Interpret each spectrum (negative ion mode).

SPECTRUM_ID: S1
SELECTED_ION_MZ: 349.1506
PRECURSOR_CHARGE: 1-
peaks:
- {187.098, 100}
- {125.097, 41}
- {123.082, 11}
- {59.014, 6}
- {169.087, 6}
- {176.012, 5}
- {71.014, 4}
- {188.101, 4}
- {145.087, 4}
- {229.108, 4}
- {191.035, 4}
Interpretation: Composition C15H25O9-; not identified further. Class: Fatty Acyls. (p = 1.00). Collision energy 27.5.
Peak formulas, by exact mass: 187.098 = C9H15O4- loss of C6H10O5; 169.087 = C9H13O3- loss of C6H12O6; 125.097 = C8H13O-; 123.082 = C8H11O-; 71.014 = C3H3O2-; 59.014 = C2H3O2-

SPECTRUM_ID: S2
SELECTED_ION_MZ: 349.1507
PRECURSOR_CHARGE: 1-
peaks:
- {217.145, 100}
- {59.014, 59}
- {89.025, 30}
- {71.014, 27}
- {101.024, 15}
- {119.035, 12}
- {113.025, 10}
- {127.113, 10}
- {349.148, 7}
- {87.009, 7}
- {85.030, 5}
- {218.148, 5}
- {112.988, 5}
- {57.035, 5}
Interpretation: C15H25O9-; most likely C15H26O9 as [M-H]-. No structure assigned. (p = 0.76). Collision energy 27.5.
Chance of each structure for C15H26O9 [M-H]-: OCC1OC(OCCC23CCC(CO2)C3(O)CO)C(O)C(O)C1O (0.05); OCC1OC(OCCC23CCC(CO)C2(CO)O3)C(O)C(O)C1O (0.04); C#CCOCCOCCOCCOC1OC(CO)C(O)C(O)C1O (0.03); not listed (0.88)
Peak formulas, by exact mass: 349.148 = C15H25O9- precursor; 217.145 = C11H21O4- loss of C4H4O5; 127.113 = C8H15O-; 119.035 = C4H7O4-; 113.025 = C5H5O3-; 112.988 = C4HO4-; 101.024 = C4H5O3-; 89.025 = C3H5O3-; 87.009 = C3H3O3-; 85.030 = C4H5O2-; 71.014 = C3H3O2-; 59.014 = C2H3O2-; 57.035 = C3H5O-

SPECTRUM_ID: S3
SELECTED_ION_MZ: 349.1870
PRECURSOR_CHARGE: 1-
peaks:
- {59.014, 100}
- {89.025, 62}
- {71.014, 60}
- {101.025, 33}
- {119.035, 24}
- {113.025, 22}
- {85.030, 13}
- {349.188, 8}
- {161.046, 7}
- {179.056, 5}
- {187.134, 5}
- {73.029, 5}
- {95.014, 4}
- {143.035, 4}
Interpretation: Composition C16H29O8-; not identified further. (p = 1.00). Collision energy 27.5.
Peak formulas, by exact mass: 349.188 = C16H29O8- precursor; 187.134 = C10H19O3- loss of C6H10O5; 179.056 = C6H11O6- loss of C10H18O2; 161.046 = C6H9O5- loss of C10H20O3; 143.035 = C6H7O4-; 119.035 = C4H7O4-; 113.025 = C5H5O3-; 101.025 = C4H5O3-; 95.014 = C5H3O2-; 89.025 = C3H5O3-; 85.030 = C4H5O2-; 73.029 = C3H5O2-; 71.014 = C3H3O2-; 59.014 = C2H3O2-

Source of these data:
Study organism: Clematis chinensis
Acquired on: Q Exactive
Project: Reference metabolome of Clematis chinensis, several tissues, redundant spectra removed
